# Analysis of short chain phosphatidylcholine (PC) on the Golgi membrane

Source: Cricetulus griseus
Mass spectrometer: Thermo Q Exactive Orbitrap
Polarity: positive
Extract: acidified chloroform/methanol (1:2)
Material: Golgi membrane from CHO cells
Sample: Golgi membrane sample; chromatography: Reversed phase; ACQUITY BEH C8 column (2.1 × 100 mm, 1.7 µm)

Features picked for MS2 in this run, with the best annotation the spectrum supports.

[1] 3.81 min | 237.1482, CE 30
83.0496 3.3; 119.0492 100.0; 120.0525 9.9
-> Ion C14H21O3+, likely [M+H]+ of C14H20O3; structure open. Confidence 0.94.
Annotated peaks: 119.0492: C8H7O+

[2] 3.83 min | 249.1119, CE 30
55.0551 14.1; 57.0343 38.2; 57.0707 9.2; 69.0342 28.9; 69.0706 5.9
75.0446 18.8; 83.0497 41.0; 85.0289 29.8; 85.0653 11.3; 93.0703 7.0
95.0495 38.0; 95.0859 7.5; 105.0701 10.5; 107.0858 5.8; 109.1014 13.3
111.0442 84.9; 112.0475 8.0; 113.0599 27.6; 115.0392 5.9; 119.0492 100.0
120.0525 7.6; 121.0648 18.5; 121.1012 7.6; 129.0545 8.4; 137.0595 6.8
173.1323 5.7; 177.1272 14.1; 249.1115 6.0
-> The ion is C14H17O4+. Confidence 0.99.
Annotated peaks: 55.0551: C4H7+; 57.0343: C3H5O+; 57.0707: C4H9+; 69.0342: C4H5O+; 69.0706: C5H9+; 75.0446: C3H7O2+; 83.0497: C5H7O+; 85.0289: C4H5O2+; 85.0653: C5H9O+; 93.0703: C7H9+; 95.0495: C6H7O+; 95.0859: C7H11+; 105.0701: C8H9+; 107.0858: C8H11+; 109.1014: C8H13+; 111.0442: C6H7O2+; 113.0599: C6H9O2+; 115.0392: C5H7O3+; 119.0492: C8H7O+; 121.0648: C8H9O+; 121.1012: C9H13+; 129.0545: C6H9O3+; 137.0595: C8H9O2+; 177.1272: C12H17O+ loss of C2O3; 249.1115: C14H17O4+ precursor
Candidates for C14H16O4 [M+H]+, with the chance of each: Cc1ccc(C2OCC3OC=CC(O)C3O2)cc1: 0.10; other: 0.90

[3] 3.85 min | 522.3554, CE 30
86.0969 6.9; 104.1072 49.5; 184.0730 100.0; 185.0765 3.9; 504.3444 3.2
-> Lipid: LPC 18:1 (C26H52NO7P, [M+H]+).
Annotated peaks: 86.0969: C5H12N+; 104.1072: C5H14NO+; 184.0730: C5H15NO4P+

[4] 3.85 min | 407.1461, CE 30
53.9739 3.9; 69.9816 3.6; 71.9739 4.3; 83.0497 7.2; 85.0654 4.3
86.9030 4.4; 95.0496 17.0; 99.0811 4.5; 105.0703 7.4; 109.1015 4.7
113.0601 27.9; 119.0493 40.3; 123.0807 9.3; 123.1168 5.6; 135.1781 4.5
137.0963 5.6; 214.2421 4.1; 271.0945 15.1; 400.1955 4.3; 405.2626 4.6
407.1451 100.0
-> Ion C22H24NaO6+, likely [M+Na]+ of C22H24O6; structure open. Likely class: Benzene and substituted derivatives. Confidence 0.92.
Annotated peaks: 83.0497: C5H7O+; 85.0654: C5H9O+; 95.0496: C6H7O+; 99.0811: C6H11O+; 105.0703: C8H9+; 109.1015: C8H13+; 113.0601: C6H9O2+; 119.0493: C8H7O+; 123.0807: C8H11O+; 137.0963: C9H13O+; 271.0945: C14H16NaO4+; 407.1451: C22H24NaO6+ precursor
Candidates for C22H24O6 [M+Na]+, with the chance of each: COC1CC(OC(=O)c2ccc(C)cc2)C(COC(=O)c2ccc(C)cc2)O1: 0.12; COC1CC(OC(=O)c2ccc(C)cc2)C(OC(=O)c2ccc(C)cc2)CO1: 0.10; other: 0.78

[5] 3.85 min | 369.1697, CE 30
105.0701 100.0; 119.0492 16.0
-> The ion is C22H25O5+. Confidence 0.94.
Annotated peaks: 105.0701: C8H9+; 119.0492: C8H7O+
Candidates, with the chance of each: Cc1ccc(C2OC3COC(c4ccc(C)cc4)OC3C(C(O)CO)O2)cc1 as [M+H-H2O]+: 0.30; Cc1ccc(C2OCC3OC4COC(c5ccc(C)cc5)OC4C3O2)cc1 as [M+H]+ (in silico): 0.04; Cc1ccc(C2OCC3OCC4OC(c5ccc(C)cc5)OC4C3O2)cc1 as [M+H]+ (in silico): 0.04; other: 0.62

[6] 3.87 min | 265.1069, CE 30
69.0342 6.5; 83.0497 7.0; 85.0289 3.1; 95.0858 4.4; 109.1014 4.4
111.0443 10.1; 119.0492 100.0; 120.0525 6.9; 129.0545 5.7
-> The ion is C14H17O5+. Confidence 1.00.
Annotated peaks: 69.0342: C4H5O+; 83.0497: C5H7O+; 95.0858: C7H11+; 109.1014: C8H13+; 111.0443: C6H7O2+; 119.0492: C8H7O+; 129.0545: C6H9O3+

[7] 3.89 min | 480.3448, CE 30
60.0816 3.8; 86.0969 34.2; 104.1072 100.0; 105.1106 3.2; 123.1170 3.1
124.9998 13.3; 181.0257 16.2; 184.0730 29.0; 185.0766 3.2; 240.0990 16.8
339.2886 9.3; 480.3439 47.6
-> Ion C24H51NO6P+, likely [M+H]+ of C24H50NO6P; structure open. Likely class: Glycerophospholipids. Confidence 0.96.
Annotated peaks: 86.0969: C5H12N+; 104.1072: C5H14NO+; 124.9998: C2H6O4P+; 181.0257: C5H10O5P+; 184.0730: C5H15NO4P+; 480.3439: C24H51NO6P+ precursor

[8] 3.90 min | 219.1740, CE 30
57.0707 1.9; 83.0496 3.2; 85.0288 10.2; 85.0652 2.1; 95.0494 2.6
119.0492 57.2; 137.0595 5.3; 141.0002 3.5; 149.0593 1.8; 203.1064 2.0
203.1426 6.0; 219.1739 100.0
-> The ion is C15H23O+. Confidence 0.99.
Annotated peaks: 83.0496: C5H7O+; 95.0494: C6H7O+; 119.0492: C8H7O+; 203.1426: C14H19O+ loss of CH4; 219.1739: C15H23O+ precursor
Candidates, with the chance of each: 3,5-Di-tert-butyl-4-hydroxybenzyl alcohol, CC(C)(C)c1cc(CO)cc(C(C)(C)C)c1O as [M+H-H2O]+: 0.09; 2,6-di-tert-butyl-4-methoxyphenol, COc1cc(C(C)(C)C)c(O)c(C(C)(C)C)c1 as [M+H-H2O]+: 0.07; 3,5-Di-tert-butylbenzaldehyde, CC(C)(C)c1cc(C=O)cc(C(C)(C)C)c1 as [M+H]+: 0.04; other: 0.80

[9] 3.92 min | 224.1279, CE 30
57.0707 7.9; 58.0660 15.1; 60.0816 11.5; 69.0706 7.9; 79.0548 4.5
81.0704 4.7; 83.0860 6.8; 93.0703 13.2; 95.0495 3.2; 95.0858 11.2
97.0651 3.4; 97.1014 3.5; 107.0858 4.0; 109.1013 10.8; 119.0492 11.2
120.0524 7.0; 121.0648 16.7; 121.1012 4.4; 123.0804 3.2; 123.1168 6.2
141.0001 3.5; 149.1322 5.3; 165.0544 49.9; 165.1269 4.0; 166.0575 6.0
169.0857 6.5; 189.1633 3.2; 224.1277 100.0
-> The ion is C12H18NO3+. Confidence 0.90.
Annotated peaks: 57.0707: C4H9+; 58.0660: C3H8N+; 60.0816: C3H10N+; 69.0706: C5H9+; 79.0548: C6H7+; 81.0704: C6H9+; 83.0860: C6H11+; 93.0703: C7H9+; 95.0495: C6H7O+; 95.0858: C7H11+; 97.0651: C6H9O+; 97.1014: C7H13+; 107.0858: C8H11+; 109.1013: C8H13+; 119.0492: C8H7O+; 121.0648: C8H9O+; 121.1012: C9H13+; 123.0804: C8H11O+; 149.1322: C11H17+ loss of CHNO3; 165.0544: C9H9O3+ loss of C3H9N; 165.1269: C11H17O+ loss of CHNO2; 169.0857: C9H13O3+ loss of C3H5N; 224.1277: C12H18NO3+ precursor

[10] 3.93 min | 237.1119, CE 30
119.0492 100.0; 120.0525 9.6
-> The ion is C13H17O4+. Likely class: Benzene and substituted derivatives. Confidence 0.97.
Annotated peaks: 119.0492: C8H7O+

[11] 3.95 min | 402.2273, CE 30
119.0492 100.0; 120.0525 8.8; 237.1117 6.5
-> Ion formula probably C23H32NO5+. Confidence 0.75.
Annotated peaks: 119.0492: C8H7O+; 237.1117: C13H17O4+

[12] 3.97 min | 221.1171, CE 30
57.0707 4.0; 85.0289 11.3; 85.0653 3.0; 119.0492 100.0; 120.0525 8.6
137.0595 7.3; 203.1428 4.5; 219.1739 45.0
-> Ion C13H17O3+, likely [M+H]+ of C13H16O3; structure open. Likely class: Benzene and substituted derivatives. Confidence 0.96.
Annotated peaks: 85.0289: C4H5O2+; 119.0492: C8H7O+; 137.0595: C8H9O2+ loss of C5H8O

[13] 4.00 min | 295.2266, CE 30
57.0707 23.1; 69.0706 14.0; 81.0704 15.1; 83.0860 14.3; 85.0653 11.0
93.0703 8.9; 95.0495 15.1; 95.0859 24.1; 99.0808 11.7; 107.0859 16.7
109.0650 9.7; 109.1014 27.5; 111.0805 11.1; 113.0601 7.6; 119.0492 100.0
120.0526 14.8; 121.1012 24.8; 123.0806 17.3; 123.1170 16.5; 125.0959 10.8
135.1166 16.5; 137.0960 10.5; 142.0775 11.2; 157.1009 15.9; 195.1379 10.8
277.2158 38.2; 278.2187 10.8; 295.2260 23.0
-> The ion is C18H31O3+. Confidence 1.00.
Annotated peaks: 57.0707: C4H9+; 69.0706: C5H9+; 81.0704: C6H9+; 83.0860: C6H11+; 85.0653: C5H9O+; 93.0703: C7H9+; 95.0495: C6H7O+; 95.0859: C7H11+; 99.0808: C6H11O+; 107.0859: C8H11+; 109.0650: C7H9O+; 109.1014: C8H13+; 111.0805: C7H11O+; 113.0601: C6H9O2+; 119.0492: C8H7O+; 121.1012: C9H13+; 123.0806: C8H11O+; 125.0959: C8H13O+; 135.1166: C10H15+; 137.0960: C9H13O+; 142.0775: C11H10+•; 157.1009: C12H13+; 195.1379: C12H19O2+; 277.2158: C18H29O2+ loss of H2O; 295.2260: C18H31O3+ precursor

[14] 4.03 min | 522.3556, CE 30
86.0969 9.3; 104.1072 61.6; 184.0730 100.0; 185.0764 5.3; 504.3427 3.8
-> Lipid: LPC 18:1 (C26H52NO7P, [M+H]+).
Annotated peaks: 86.0969: C5H12N+; 104.1072: C5H14NO+; 184.0730: C5H15NO4P+

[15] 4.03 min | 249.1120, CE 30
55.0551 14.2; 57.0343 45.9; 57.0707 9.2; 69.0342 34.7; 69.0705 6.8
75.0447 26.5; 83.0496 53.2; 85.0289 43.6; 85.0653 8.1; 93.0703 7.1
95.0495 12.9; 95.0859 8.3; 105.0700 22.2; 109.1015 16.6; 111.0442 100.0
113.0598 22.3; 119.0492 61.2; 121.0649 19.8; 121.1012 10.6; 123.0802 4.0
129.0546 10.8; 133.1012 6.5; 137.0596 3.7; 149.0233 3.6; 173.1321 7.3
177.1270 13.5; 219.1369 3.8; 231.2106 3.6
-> The ion is C14H17O4+. Confidence 0.99.
Annotated peaks: 55.0551: C4H7+; 57.0343: C3H5O+; 57.0707: C4H9+; 69.0342: C4H5O+; 69.0705: C5H9+; 75.0447: C3H7O2+; 83.0496: C5H7O+; 85.0289: C4H5O2+; 85.0653: C5H9O+; 93.0703: C7H9+; 95.0495: C6H7O+; 95.0859: C7H11+; 105.0700: C8H9+; 109.1015: C8H13+; 111.0442: C6H7O2+; 113.0598: C6H9O2+; 119.0492: C8H7O+; 121.0649: C8H9O+; 121.1012: C9H13+; 129.0546: C6H9O3+; 133.1012: C10H13+; 177.1270: C12H17O+ loss of C2O3
Candidates for C14H16O4 [M+H]+, with the chance of each: Cc1ccc(C2OCC3OC=CC(O)C3O2)cc1: 0.10; other: 0.90

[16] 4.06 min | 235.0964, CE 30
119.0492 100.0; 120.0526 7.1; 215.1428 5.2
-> The ion is C13H15O4+. Confidence 0.99.
Annotated peaks: 119.0492: C8H7O+

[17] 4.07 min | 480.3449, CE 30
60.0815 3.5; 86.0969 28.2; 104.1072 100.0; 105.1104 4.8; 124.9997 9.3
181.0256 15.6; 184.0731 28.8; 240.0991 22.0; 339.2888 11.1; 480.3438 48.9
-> Ion C24H51NO6P+, likely [M+H]+ of C24H50NO6P; structure open. Likely class: Glycerophospholipids. Confidence 0.96.
Annotated peaks: 86.0969: C5H12N+; 104.1072: C5H14NO+; 124.9997: C2H6O4P+; 181.0256: C5H10O5P+; 184.0731: C5H15NO4P+; 240.0991: C8H19NO5P+; 339.2888: C21H39O3+; 480.3438: C24H51NO6P+ precursor

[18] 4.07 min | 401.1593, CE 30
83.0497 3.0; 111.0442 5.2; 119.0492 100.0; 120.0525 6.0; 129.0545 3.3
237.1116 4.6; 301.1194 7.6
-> Ion C22H25O7+, likely [M+H]+ of C22H24O7; structure open. Likely class: Benzene and substituted derivatives. Confidence 0.94.
Annotated peaks: 111.0442: C6H7O2+; 119.0492: C8H7O+; 237.1116: C13H17O4+

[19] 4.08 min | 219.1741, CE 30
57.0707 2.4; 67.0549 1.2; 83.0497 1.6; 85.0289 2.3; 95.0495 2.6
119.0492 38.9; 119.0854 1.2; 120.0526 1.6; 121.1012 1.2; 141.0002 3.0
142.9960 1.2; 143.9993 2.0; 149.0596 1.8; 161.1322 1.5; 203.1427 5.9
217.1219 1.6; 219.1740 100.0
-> The ion is C15H23O+. Confidence 0.99.
Annotated peaks: 57.0707: C4H9+; 83.0497: C5H7O+; 95.0495: C6H7O+; 119.0492: C8H7O+; 203.1427: C14H19O+ loss of CH4; 219.1740: C15H23O+ precursor
Candidates, with the chance of each: 3,5-Di-tert-butyl-4-hydroxybenzyl alcohol, CC(C)(C)c1cc(CO)cc(C(C)(C)C)c1O as [M+H-H2O]+: 0.09; 2,6-di-tert-butyl-4-methoxyphenol, COc1cc(C(C)(C)C)c(O)c(C(C)(C)C)c1 as [M+H-H2O]+: 0.07; 3,5-Di-tert-butylbenzaldehyde, CC(C)(C)c1cc(C=O)cc(C(C)(C)C)c1 as [M+H]+: 0.04; other: 0.80

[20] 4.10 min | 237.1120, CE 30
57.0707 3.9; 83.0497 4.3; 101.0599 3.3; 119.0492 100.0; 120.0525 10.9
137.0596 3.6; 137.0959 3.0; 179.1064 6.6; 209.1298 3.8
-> The ion is C13H17O4+. Likely class: Benzene and substituted derivatives. Confidence 0.97.
Annotated peaks: 83.0497: C5H7O+; 119.0492: C8H7O+; 179.1064: C11H15O2+ loss of C2H2O2

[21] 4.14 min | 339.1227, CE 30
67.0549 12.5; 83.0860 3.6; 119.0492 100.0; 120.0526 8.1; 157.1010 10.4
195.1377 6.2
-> Ion C20H19O5+, likely [M+H]+ of C20H18O5; structure open. Confidence 0.98.
Annotated peaks: 67.0549: C5H7+; 119.0492: C8H7O+; 157.1010: C12H13+

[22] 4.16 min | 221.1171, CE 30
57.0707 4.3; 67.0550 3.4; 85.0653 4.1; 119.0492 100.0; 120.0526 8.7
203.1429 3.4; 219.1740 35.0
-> Ion C13H17O3+, likely [M+H]+ of C13H16O3; structure open. Likely class: Benzene and substituted derivatives. Confidence 0.96.
Annotated peaks: 57.0707: C4H9+; 85.0653: C5H9O+; 119.0492: C8H7O+
